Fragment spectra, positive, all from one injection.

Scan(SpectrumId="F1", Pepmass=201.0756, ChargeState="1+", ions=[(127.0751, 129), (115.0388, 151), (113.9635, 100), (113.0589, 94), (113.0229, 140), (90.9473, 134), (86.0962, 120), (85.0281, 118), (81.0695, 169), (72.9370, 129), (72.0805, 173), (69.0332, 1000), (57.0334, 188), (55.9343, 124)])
C9H13O5+ fits the precursor and fragments; [M+H]+ of C9H12O5. Structure not assigned. tR 192 s.
Annotated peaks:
- 57.0334 = C3H5O+
- 69.0332 = C4H5O+
- 81.0695 = C6H9+
- 85.0281 = C4H5O2+
- 113.0229 = C5H5O3+
- 113.0589 = C6H9O2+
- 115.0388 = C5H7O3+
- 127.0751 = C7H11O2+

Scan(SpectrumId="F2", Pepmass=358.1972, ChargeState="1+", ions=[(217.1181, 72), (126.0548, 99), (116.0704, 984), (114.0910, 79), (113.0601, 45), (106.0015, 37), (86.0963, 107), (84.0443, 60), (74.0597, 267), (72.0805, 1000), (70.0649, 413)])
C16H28N3O6+; most likely C16H27N3O6 as [M+H]+. No structure assigned. Class: Carboxylic acids and derivatives. Estimated probability 0.95. tR 190 s.
Annotated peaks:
- 70.0649 = C4H8N+
- 72.0805 = C4H10N+
- 74.0597 = C3H8NO+
- 84.0443 = C4H6NO+
- 86.0963 = C5H12N+
- 113.0601 = C6H9O2+
- 114.0910 = C6H12NO+
- 116.0704 = C5H10NO2+
- 126.0548 = C6H8NO2+
- 217.1181 = C9H17N2O4+

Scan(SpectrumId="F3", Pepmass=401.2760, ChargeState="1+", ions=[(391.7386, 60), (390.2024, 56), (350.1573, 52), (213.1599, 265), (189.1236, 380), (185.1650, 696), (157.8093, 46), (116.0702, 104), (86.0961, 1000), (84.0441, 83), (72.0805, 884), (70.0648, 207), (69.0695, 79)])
C19H37N4O5+; most likely C19H36N4O5 as [M+H]+. No structure assigned. Class: Polypeptides. Estimated probability 0.98. tR 186 s.
Annotated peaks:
- 69.0695 = C5H9+
- 70.0648 = C4H8N+
- 72.0805 = C4H10N+
- 84.0441 = C4H6NO+
- 86.0961 = C5H12N+
- 116.0702 = C5H10NO2+
- 185.1650 = C10H21N2O+
- 189.1236 = C8H17N2O3+
- 213.1599 = C11H21N2O2+

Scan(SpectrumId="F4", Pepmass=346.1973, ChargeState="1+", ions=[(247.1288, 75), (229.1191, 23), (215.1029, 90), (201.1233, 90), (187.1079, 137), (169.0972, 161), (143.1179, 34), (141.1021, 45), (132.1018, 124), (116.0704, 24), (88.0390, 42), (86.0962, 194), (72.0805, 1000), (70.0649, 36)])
C15H28N3O6+; most likely C15H27N3O6 as [M+H]+. No structure assigned. Class: Polypeptides. Estimated probability 0.99. tR 196 s.
Possible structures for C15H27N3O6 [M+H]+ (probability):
- Val-Asp-Ile, CCC(C)C(NC(=O)C(CC(=O)O)NC(=O)C(N)C(C)C)C(=O)O 0.09
- Val-Asp-Leu, CC(C)CC(NC(=O)C(CC(=O)O)NC(=O)C(N)C(C)C)C(=O)O 0.07
- other 0.84
Annotated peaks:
- 72.0805 = C4H10N+
- 86.0962 = C5H12N+
- 88.0390 = C3H6NO2+
- 132.1018 = C6H14NO2+
- 141.1021 = C7H13N2O+
- 169.0972 = C8H13N2O2+
- 187.1079 = C8H15N2O3+
- 201.1233 = C9H17N2O3+
- 215.1029 = C9H15N2O4+
- 247.1288 = C10H19N2O5+

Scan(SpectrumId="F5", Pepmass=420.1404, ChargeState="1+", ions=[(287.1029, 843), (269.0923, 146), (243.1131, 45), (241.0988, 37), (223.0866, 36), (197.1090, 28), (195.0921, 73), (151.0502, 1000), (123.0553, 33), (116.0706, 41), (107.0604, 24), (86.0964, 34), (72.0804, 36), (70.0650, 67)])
Unknown. tR 175 s.

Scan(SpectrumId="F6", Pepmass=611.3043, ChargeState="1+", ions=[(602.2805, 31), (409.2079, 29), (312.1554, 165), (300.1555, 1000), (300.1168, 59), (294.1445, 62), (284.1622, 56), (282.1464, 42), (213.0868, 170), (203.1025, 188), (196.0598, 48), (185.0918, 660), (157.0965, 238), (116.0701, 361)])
Not annotated. tR 175 s.

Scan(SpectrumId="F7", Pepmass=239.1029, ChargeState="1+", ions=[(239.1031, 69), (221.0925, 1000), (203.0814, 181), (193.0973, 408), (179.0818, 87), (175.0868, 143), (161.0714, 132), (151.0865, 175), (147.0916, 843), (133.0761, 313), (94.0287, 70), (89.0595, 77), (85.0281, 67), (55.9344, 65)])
C11H15N2O4+; most likely C11H14N2O4 as [M+H]+. No structure assigned. Estimated probability 0.97. tR 193 s.
Possible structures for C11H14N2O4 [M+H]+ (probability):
- 3-[5-(2-carboxyethyl)-6-methylpyrazin-2-yl]propanoic acid, Cc1nc(CCC(=O)O)cnc1CCC(=O)O 0.21
- O=C(O)CCCc1cnc(CCC(=O)O)cn1 (in silico) 0.07
- other 0.72
Annotated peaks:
- 85.0281 = C4H5O2+
- 89.0595 = C4H9O2+
- 94.0287 = C5H4NO+
- 133.0761 = C8H9N2+
- 147.0916 = C9H11N2+
- 151.0865 = C8H11N2O+
- 161.0714 = C9H9N2O+
- 175.0868 = C10H11N2O+
- 179.0818 = C9H11N2O2+
- 193.0973 = C10H13N2O2+
- 203.0814 = C11H11N2O2+
- 221.0925 = C11H13N2O3+
- 239.1031 = C11H15N2O4+ precursor

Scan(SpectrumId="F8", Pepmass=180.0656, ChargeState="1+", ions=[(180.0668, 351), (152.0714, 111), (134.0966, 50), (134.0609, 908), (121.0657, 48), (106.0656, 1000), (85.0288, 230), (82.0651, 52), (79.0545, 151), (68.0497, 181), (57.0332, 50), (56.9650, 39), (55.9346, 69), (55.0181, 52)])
Ion formula C9H10NO3+; adduct and structure open. Estimated probability 1.00. tR 195 s.
Possible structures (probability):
- 2-pyrrol-1-ylpentanedioic acid, O=C(O)CCC(C(=O)O)n1cccc1 as [M+H-H2O]+ 0.21
- 8-oxo-6,7-dihydro-5H-indolizine-5-carboxylic acid, O=C1CCC(C(=O)O)n2cccc21 as [M+H]+ 0.03
- other 0.76
Annotated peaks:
- 55.0181 = C3H3O+
- 57.0332 = C3H5O+
- 68.0497 = C4H6N+
- 79.0545 = C6H7+
- 82.0651 = C5H8N+
- 85.0288 = C4H5O2+
- 106.0656 = C7H8N+
- 180.0668 = C9H10NO3+ precursor

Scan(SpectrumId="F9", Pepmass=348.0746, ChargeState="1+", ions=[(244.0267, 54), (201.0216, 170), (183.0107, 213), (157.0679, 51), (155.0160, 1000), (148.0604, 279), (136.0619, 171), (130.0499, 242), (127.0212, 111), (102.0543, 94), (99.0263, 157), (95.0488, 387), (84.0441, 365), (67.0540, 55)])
Level 4: C13H18NO8S+. tR 207 s.
Annotated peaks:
- 67.0540 = C5H7+
- 84.0441 = C4H6NO+
- 95.0488 = C6H7O+
- 99.0263 = C5H7S+
- 102.0543 = C4H8NO2+
- 127.0212 = C6H7OS+
- 130.0499 = C5H8NO3+
- 148.0604 = C5H10NO4+
- 155.0160 = C7H7O2S+
- 157.0679 = C8H13OS+
- 183.0107 = C8H7O3S+
- 201.0216 = C8H9O4S+
- 244.0267 = C9H10NO5S+

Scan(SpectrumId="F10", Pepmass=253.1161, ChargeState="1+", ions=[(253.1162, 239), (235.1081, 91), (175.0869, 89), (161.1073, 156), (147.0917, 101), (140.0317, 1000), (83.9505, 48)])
C10H18N2NaO4+; most likely C10H18N2O4 as [M+Na]+. No structure assigned. Class: Carboxylic acids and derivatives. Estimated probability 0.99. tR 200 s.
Annotated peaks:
- 140.0317 = C4H7NNaO3+
- 147.0917 = C9H11N2+
- 161.1073 = C10H13N2+
- 175.0869 = C10H11N2O+
- 253.1162 = C10H18N2NaO4+ precursor

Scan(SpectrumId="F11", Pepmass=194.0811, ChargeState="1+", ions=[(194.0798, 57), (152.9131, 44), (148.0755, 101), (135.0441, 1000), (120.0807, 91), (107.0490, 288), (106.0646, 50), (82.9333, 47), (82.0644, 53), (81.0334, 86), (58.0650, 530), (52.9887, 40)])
Ion formula C10H12NO3+; adduct and structure open. Estimated probability 0.99. tR 195 s.
Annotated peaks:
- 58.0650 = C3H8N+
- 81.0334 = C5H5O+
- 82.0644 = C5H8N+
- 106.0646 = C7H8N+
- 107.0490 = C7H7O+
- 120.0807 = C8H10N+
- 135.0441 = C8H7O2+
- 148.0755 = C9H10NO+
- 194.0798 = C10H12NO3+ precursor

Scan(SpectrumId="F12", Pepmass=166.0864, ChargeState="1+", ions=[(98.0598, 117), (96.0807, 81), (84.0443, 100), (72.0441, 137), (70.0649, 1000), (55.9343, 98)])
Ion formula C9H12NO2+; adduct and structure open. May be an in-source fragment. Estimated probability 0.99. tR 189 s.
Annotated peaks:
- 70.0649 = C4H8N+
- 72.0441 = C3H6NO+
- 84.0443 = C4H6NO+
- 96.0807 = C6H10N+
- 98.0598 = C5H8NO+

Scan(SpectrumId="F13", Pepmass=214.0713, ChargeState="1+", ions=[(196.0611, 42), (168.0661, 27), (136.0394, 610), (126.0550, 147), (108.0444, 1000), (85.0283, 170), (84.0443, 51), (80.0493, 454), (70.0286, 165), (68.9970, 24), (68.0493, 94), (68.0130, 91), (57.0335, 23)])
C9H12NO5+; most likely C9H11NO5 as [M+H]+. No structure assigned. Estimated probability 0.98. tR 178 s.
Annotated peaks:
- 68.0130 = C3H2NO+
- 68.0493 = C4H6N+
- 70.0286 = C3H4NO+
- 80.0493 = C5H6N+
- 84.0443 = C4H6NO+
- 85.0283 = C4H5O2+
- 108.0444 = C6H6NO+
- 126.0550 = C6H8NO2+
- 136.0394 = C7H6NO2+
- 196.0611 = C9H10NO4+

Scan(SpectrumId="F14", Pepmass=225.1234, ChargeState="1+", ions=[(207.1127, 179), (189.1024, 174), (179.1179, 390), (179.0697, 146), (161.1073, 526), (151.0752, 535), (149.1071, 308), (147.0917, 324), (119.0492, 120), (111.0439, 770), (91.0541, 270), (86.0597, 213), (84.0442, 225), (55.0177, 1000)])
C11H17N2O3+; most likely C11H16N2O3 as [M+H]+. No structure assigned. Estimated probability 0.74. tR 182 s.
Annotated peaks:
- 55.0177 = C3H3O+
- 84.0442 = C4H6NO+
- 86.0597 = C4H8NO+
- 91.0541 = C7H7+
- 111.0439 = C6H7O2+
- 119.0492 = C8H7O+
- 147.0917 = C9H11N2+
- 149.1071 = C9H13N2+
- 151.0752 = C9H11O2+
- 161.1073 = C10H13N2+
- 179.0697 = C10H11O3+
- 179.1179 = C10H15N2O+
- 189.1024 = C11H13N2O+
- 207.1127 = C11H15N2O2+

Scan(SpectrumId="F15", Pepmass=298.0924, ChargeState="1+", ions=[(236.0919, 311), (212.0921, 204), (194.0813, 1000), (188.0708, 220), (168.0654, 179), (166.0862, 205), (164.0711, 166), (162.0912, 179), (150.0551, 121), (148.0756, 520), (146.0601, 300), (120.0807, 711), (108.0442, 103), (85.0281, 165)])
C13H16NO7+; most likely C13H15NO7 as [M+H]+. No structure assigned. Class: Carboxylic acids and derivatives. Estimated probability 0.96. tR 194 s.
Annotated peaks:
- 85.0281 = C4H5O2+
- 108.0442 = C6H6NO+
- 120.0807 = C8H10N+
- 146.0601 = C9H8NO+
- 148.0756 = C9H10NO+
- 150.0551 = C8H8NO2+
- 162.0912 = C10H12NO+
- 164.0711 = C9H10NO2+
- 166.0862 = C9H12NO2+
- 168.0654 = C8H10NO3+
- 188.0708 = C11H10NO2+
- 194.0813 = C10H12NO3+
- 212.0921 = C10H14NO4+
- 236.0919 = C12H14NO4+

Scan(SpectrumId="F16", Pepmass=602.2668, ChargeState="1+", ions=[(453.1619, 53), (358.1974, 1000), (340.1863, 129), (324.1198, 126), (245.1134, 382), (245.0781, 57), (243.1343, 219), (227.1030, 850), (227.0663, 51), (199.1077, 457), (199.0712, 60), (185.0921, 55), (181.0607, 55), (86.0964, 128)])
C25H40N5O12+; most likely C25H39N5O12 as [M+H]+. No structure assigned. Class: Polypeptides. Estimated probability 0.99. tR 191 s.
Annotated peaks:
- 86.0964 = C5H12N+
- 181.0607 = C8H9N2O3+
- 185.0921 = C8H13N2O3+
- 199.0712 = C8H11N2O4+
- 199.1077 = C9H15N2O3+
- 227.0663 = C9H11N2O5+
- 227.1030 = C10H15N2O4+
- 243.1343 = C11H19N2O4+
- 245.1134 = C10H17N2O5+
- 340.1863 = C16H26N3O5+
- 358.1974 = C16H28N3O6+
- 453.1619 = C19H25N4O9+

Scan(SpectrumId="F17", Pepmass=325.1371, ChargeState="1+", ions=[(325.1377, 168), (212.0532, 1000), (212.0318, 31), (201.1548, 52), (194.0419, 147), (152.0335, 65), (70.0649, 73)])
C13H22N2NaO6+; most likely C13H22N2O6 as [M+Na]+. No structure assigned. Class: Carboxylic acids and derivatives. Estimated probability 0.99. tR 210 s.
Annotated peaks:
- 70.0649 = C4H8N+
- 152.0335 = C7H6NO3+
- 194.0419 = C7H9NNaO4+
- 212.0532 = C7H11NNaO5+
- 325.1377 = C13H22N2NaO6+ precursor

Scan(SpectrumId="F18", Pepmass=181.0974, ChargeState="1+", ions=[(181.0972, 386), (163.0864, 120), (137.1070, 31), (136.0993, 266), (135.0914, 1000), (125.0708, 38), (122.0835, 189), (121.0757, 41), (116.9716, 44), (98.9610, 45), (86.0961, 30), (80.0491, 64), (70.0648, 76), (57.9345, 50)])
Ion formula C9H13N2O2+; adduct and structure open. Class: Diazines. Estimated probability 1.00. tR 196 s.
Annotated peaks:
- 70.0648 = C4H8N+
- 80.0491 = C5H6N+
- 121.0757 = C7H9N2+
- 122.0835 = C7H10N2+•
- 135.0914 = C8H11N2+
- 136.0993 = C8H12N2+•
- 163.0864 = C9H11N2O+
- 181.0972 = C9H13N2O2+ precursor

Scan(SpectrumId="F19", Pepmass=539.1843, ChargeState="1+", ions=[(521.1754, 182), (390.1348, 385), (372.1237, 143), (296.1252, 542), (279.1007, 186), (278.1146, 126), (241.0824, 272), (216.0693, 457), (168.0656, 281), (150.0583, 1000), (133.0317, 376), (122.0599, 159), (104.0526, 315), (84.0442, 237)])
C20H35N4O9S2+; most likely C20H34N4O9S2 as [M+H]+. No structure assigned. Class: Carboxylic acids and derivatives. Estimated probability 0.98. tR 203 s.
Possible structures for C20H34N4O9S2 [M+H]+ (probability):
- CSCCC(NC(=O)CCC(N)C(=O)NC(CCC(=O)NC(CCSC)C(=O)O)C(=O)O)C(=O)O (in silico) 0.20
- other 0.80
Annotated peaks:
- 84.0442 = C4H6NO+
- 104.0526 = C4H10NS+
- 122.0599 = C7H8NO+
- 133.0317 = C5H9O2S+
- 150.0583 = C5H12NO2S+
- 168.0656 = C8H10NO3+
- 216.0693 = C9H14NO3S+
- 296.1252 = C14H22N3S2+
- 390.1348 = C12H28N3O7S2+

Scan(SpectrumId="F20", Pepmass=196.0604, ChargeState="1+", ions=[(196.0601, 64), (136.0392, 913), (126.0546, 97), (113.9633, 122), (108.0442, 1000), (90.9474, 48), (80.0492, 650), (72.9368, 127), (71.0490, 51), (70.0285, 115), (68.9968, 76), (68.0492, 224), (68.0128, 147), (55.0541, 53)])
Ion formula C9H10NO4+; adduct and structure open. Estimated probability 1.00. tR 178 s.
Annotated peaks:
- 55.0541 = C4H7+
- 68.0128 = C3H2NO+
- 68.0492 = C4H6N+
- 68.9968 = C3HO2+
- 70.0285 = C3H4NO+
- 71.0490 = C4H7O+
- 80.0492 = C5H6N+
- 108.0442 = C6H6NO+
- 126.0546 = C6H8NO2+
- 136.0392 = C7H6NO2+
- 196.0601 = C9H10NO4+ precursor

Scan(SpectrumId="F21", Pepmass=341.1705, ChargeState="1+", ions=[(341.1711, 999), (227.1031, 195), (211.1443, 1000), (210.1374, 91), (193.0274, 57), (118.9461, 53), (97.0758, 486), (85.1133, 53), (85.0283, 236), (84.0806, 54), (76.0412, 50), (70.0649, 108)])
Ion formula C16H25N2O6+; adduct and structure open. Class: Carboxylic acids and derivatives. Estimated probability 0.99. tR 174 s.
Annotated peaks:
- 70.0649 = C4H8N+
- 84.0806 = C5H10N+
- 85.0283 = C4H5O2+
- 97.0758 = C5H9N2+
- 211.1443 = C11H19N2O2+
- 227.1031 = C10H15N2O4+
- 341.1711 = C16H25N2O6+ precursor

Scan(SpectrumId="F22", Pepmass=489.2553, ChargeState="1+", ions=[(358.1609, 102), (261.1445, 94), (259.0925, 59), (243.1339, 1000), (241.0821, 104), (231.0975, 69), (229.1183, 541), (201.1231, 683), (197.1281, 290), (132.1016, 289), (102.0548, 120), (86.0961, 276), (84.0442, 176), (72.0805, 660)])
C21H37N4O9+; most likely C21H36N4O9 as [M+H]+. No structure assigned. Estimated probability 0.99. tR 187 s.
Possible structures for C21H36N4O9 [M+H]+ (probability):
- CC(C)CC(NC(=O)C(CCC(=O)O)NC(=O)C(CCC(=O)O)NC(=O)C(N)C(C)C)C(=O)O (in silico) 0.09
- CCC(C)C(NC(=O)C(CCC(=O)O)NC(=O)C(CCC(=O)O)NC(=O)C(N)C(C)C)C(=O)O (in silico) 0.03
- other 0.88
Annotated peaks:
- 72.0805 = C4H10N+
- 84.0442 = C4H6NO+
- 86.0961 = C5H12N+
- 102.0548 = C4H8NO2+
- 132.1016 = C6H14NO2+
- 197.1281 = C10H17N2O2+
- 201.1231 = C9H17N2O3+
- 229.1183 = C10H17N2O4+
- 231.0975 = C9H15N2O5+
- 241.0821 = C10H13N2O5+
- 243.1339 = C11H19N2O4+
- 259.0925 = C10H15N2O6+
- 261.1445 = C11H21N2O5+
- 358.1609 = C15H24N3O7+

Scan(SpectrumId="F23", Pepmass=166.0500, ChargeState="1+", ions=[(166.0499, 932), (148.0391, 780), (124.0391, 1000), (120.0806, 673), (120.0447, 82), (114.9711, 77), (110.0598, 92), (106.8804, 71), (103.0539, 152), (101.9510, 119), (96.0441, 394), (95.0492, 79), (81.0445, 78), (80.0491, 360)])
C8H8NO3+; most likely C8H7NO3 as [M+H]+. No structure assigned. Class: Pyridines and derivatives. Estimated probability 0.97. tR 203 s.
Annotated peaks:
- 80.0491 = C5H6N+
- 95.0492 = C6H7O+
- 96.0441 = C5H6NO+
- 110.0598 = C6H8NO+
- 120.0447 = C7H6NO+
- 124.0391 = C6H6NO2+
- 148.0391 = C8H6NO2+
- 166.0499 = C8H8NO3+ precursor

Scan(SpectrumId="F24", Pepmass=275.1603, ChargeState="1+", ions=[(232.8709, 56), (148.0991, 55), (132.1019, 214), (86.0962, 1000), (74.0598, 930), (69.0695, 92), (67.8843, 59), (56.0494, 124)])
C12H23N2O5+; most likely C12H22N2O5 as [M+H]+. No structure assigned. Class: Carboxylic acids and derivatives. Estimated probability 0.95. tR 200 s.
Annotated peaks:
- 56.0494 = C3H6N+
- 69.0695 = C5H9+
- 74.0598 = C3H8NO+
- 86.0962 = C5H12N+
- 132.1019 = C6H14NO2+

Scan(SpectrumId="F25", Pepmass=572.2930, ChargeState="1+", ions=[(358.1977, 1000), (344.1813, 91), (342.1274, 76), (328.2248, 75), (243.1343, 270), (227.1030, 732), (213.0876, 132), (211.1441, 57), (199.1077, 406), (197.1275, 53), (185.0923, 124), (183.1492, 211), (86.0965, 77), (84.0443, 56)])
C25H42N5O10+; most likely C25H41N5O10 as [M+H]+. No structure assigned. Estimated probability 0.99. tR 210 s.
Annotated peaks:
- 84.0443 = C4H6NO+
- 86.0965 = C5H12N+
- 183.1492 = C10H19N2O+
- 185.0923 = C8H13N2O3+
- 197.1275 = C10H17N2O2+
- 199.1077 = C9H15N2O3+
- 211.1441 = C11H19N2O2+
- 213.0876 = C9H13N2O4+
- 227.1030 = C10H15N2O4+
- 243.1343 = C11H19N2O4+
- 344.1813 = C15H26N3O6+
- 358.1977 = C16H28N3O6+

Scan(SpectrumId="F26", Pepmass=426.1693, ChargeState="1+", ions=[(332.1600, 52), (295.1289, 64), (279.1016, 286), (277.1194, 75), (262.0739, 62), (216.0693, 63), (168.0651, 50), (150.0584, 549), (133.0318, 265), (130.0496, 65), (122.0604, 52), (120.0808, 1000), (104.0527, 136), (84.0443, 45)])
C19H28N3O6S+; most likely C19H27N3O6S as [M+H]+. No structure assigned. Class: Carboxylic acids and derivatives. Estimated probability 1.00. tR 199 s.
Possible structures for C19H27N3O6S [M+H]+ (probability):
- CSCCC(NC(=O)CCC(NC(=O)C(N)Cc1ccccc1)C(=O)O)C(=O)O (in silico) 0.22
- Phe-Glu-Met, CSCCC(NC(=O)C(CCC(=O)O)NC(=O)C(N)Cc1ccccc1)C(=O)O 0.04
- other 0.74
Annotated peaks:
- 84.0443 = C4H6NO+
- 104.0527 = C4H10NS+
- 120.0808 = C8H10N+
- 122.0604 = C7H8NO+
- 130.0496 = C5H8NO3+
- 133.0318 = C5H9O2S+
- 150.0584 = C5H12NO2S+
- 168.0651 = C8H10NO3+
- 216.0693 = C9H14NO3S+
- 262.0739 = C10H16NO5S+
- 295.1289 = C14H19N2O5+
- 332.1600 = C17H22N3O4+

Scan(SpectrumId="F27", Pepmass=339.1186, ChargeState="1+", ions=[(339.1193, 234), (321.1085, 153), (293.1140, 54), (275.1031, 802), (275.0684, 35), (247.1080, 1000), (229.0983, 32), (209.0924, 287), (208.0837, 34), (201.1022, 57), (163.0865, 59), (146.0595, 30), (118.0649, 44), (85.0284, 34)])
C15H19N2O7+; most likely C15H18N2O7 as [M+H]+. No structure assigned. Class: Carboxylic acids and derivatives. Estimated probability 0.94. tR 180 s.
Annotated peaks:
- 118.0649 = C8H8N+
- 163.0865 = C9H11N2O+
- 201.1022 = C12H13N2O+
- 209.0924 = C10H13N2O3+
- 247.1080 = C13H15N2O3+
- 275.1031 = C14H15N2O4+
- 321.1085 = C15H17N2O6+
- 339.1193 = C15H19N2O7+ precursor

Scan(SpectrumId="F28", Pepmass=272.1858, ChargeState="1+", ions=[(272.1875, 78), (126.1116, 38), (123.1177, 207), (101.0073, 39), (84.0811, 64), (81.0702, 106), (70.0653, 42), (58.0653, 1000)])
C14H26NO4+; most likely C14H25NO4 as [M+H]+. No structure assigned. Class: Fatty Acyls. Estimated probability 0.96. tR 195 s.
Possible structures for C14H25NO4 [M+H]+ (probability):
- COC(=O)CCC(=O)OC1CC(C)(C)NC(C)(C)C1 0.25
- CC1(C)CC(OC(=O)CCCC(=O)O)CC(C)(C)N1 0.23
- CC(CC(=O)OC1CC(C)(C)NC(C)(C)C1)C(=O)O 0.04
- other 0.48
Annotated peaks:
- 58.0653 = C3H8N+
- 70.0653 = C4H8N+
- 81.0702 = C6H9+
- 84.0811 = C5H10N+
- 272.1875 = C14H26NO4+ precursor

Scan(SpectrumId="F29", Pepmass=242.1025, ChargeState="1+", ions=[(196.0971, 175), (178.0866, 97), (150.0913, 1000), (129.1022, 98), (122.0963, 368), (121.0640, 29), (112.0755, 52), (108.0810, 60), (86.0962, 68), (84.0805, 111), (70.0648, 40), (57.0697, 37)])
C11H16NO5+; most likely C11H15NO5 as [M+H]+. No structure assigned. Class: Carboxylic acids and derivatives. Estimated probability 0.91. tR 177 s.
Possible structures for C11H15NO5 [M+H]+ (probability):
- 2-(4-ethenyl-2-oxopyrrolidin-1-yl)pentanedioic acid, C=CC1CC(=O)N(C(CCC(=O)O)C(=O)O)C1 0.14
- O=C(O)C1CCC(=O)N1C1(C(=O)O)CCCC1 (in silico) 0.06
- other 0.80
Annotated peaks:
- 84.0805 = C5H10N+
- 86.0962 = C5H12N+
- 108.0810 = C7H10N+
- 112.0755 = C6H10NO+
- 122.0963 = C8H12N+
- 150.0913 = C9H12NO+
- 178.0866 = C10H12NO2+
- 196.0971 = C10H14NO3+

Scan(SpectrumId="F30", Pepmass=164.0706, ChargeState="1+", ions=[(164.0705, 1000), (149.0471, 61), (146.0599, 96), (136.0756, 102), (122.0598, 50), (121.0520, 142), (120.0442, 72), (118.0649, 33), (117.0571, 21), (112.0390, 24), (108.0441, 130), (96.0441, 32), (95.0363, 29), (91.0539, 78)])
Ion formula C9H10NO2+; adduct and structure open. Estimated probability 1.00. tR 206 s.
Annotated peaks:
- 91.0539 = C7H7+
- 95.0363 = C5H5NO+•
- 96.0441 = C5H6NO+
- 108.0441 = C6H6NO+
- 112.0390 = C5H6NO2+
- 117.0571 = C8H7N+•
- 118.0649 = C8H8N+
- 120.0442 = C7H6NO+
- 121.0520 = C7H7NO+•
- 122.0598 = C7H8NO+
- 136.0756 = C8H10NO+
- 146.0599 = C9H8NO+
- 149.0471 = C8H7NO2+•
- 164.0705 = C9H10NO2+ precursor

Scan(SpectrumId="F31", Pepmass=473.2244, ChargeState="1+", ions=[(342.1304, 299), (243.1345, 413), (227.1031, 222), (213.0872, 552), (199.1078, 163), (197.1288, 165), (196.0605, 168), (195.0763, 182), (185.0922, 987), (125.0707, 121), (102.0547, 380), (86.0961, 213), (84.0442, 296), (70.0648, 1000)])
C20H33N4O9+; most likely C20H32N4O9 as [M+H]+. No structure assigned. Estimated probability 0.99. tR 187 s.
Annotated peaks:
- 70.0648 = C4H8N+
- 84.0442 = C4H6NO+
- 86.0961 = C5H12N+
- 102.0547 = C4H8NO2+
- 125.0707 = C6H9N2O+
- 185.0922 = C8H13N2O3+
- 195.0763 = C9H11N2O3+
- 196.0605 = C9H10NO4+
- 197.1288 = C10H17N2O2+
- 199.1078 = C9H15N2O3+
- 213.0872 = C9H13N2O4+
- 227.1031 = C10H15N2O4+
- 243.1345 = C11H19N2O4+

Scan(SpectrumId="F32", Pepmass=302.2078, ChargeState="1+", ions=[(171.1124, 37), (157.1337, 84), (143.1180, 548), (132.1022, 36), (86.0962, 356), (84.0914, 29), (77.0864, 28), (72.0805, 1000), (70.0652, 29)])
C14H28N3O4+; most likely C14H27N3O4 as [M+H]+. No structure assigned. Estimated probability 0.98. tR 195 s.
Possible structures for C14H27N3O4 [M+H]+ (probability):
- Ala-Val-Ile, CCC(C)C(NC(=O)C(NC(=O)C(C)N)C(C)C)C(=O)O 0.17
- Ala-Val-Leu, CC(C)CC(NC(=O)C(NC(=O)C(C)N)C(C)C)C(=O)O 0.12
- other 0.71
Annotated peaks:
- 72.0805 = C4H10N+
- 86.0962 = C5H12N+
- 143.1180 = C7H15N2O+
- 157.1337 = C8H17N2O+

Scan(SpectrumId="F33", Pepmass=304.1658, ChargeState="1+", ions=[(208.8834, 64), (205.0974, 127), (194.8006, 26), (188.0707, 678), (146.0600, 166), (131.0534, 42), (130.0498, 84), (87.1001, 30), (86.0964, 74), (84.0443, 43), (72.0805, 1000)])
C16H21N3O3, [M+H]+: Val-trp or an isomer (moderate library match). CC(C)C(N)C(=O)NC(Cc1c[nH]c2ccccc12)C(=O)O. Class: Organic acids and derivatives > Carboxylic acids and derivatives. tR 208 s.
Annotated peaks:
- 72.0805 = C4H10N+
- 84.0443 = C4H6NO+
- 86.0964 = C5H12N+
- 146.0600 = C9H8NO+
- 188.0707 = C11H10NO2+
- 205.0974 = C11H13N2O2+

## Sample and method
Species: Amycolatopsis japonicum
Mass spectrometer: Orbitrap ID-X
Preparation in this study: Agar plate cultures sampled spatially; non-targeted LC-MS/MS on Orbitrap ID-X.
Setting: agar plate
Dataset: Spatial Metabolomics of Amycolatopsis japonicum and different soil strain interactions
